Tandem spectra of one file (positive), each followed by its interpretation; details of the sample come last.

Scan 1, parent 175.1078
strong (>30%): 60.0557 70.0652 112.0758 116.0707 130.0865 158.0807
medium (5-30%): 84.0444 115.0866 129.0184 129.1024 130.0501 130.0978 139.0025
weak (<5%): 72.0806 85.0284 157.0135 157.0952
Main product ions: 158.0807 C7H12NO3+, 130.0865 C6H12NO2+, 116.0707 C5H10NO2+, 115.0866 C5H11N2O+, 112.0758 C6H10NO+, 70.0652 C4H8N+. The ion is C7H15N2O3+. Likely class: Carboxylic acids and derivatives. (p = 1.00).

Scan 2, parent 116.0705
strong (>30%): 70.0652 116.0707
The ion is C5H10NO2+. Likely class: Carboxylic acids and derivatives. Possibly formed in the source. (p = 1.00).

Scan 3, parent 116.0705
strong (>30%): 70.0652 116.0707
The ion is C5H10NO2+. Likely class: Carboxylic acids and derivatives. Possibly formed in the source. (p = 1.00).

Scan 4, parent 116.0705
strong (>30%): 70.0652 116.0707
The ion is C5H10NO2+. Likely class: Carboxylic acids and derivatives. Possibly formed in the source. (p = 1.00).

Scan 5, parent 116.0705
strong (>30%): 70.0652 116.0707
The ion is C5H10NO2+. Likely class: Carboxylic acids and derivatives. Possibly formed in the source. (p = 1.00).

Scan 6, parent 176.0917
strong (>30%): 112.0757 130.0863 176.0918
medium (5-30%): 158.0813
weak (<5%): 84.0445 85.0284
Fragment formulas: 158.0813 C7H12NO3+, 130.0863 C6H12NO2+, 112.0757 C6H10NO+, 84.0445 C4H6NO+. Level 2: C7H13NO4 | [M+H]+ | C(C)NC(CCC(=O)O)C(=O)O.

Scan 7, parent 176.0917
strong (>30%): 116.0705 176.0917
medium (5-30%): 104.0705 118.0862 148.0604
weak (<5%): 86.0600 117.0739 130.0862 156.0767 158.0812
Fragments: 118.0862 C5H12NO2+, 116.0705 C5H10NO2+. The ion is C7H14NO4+. (p = 1.00).

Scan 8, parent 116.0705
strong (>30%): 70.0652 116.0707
The ion is C5H10NO2+. Likely class: Carboxylic acids and derivatives. Possibly formed in the source. (p = 1.00).
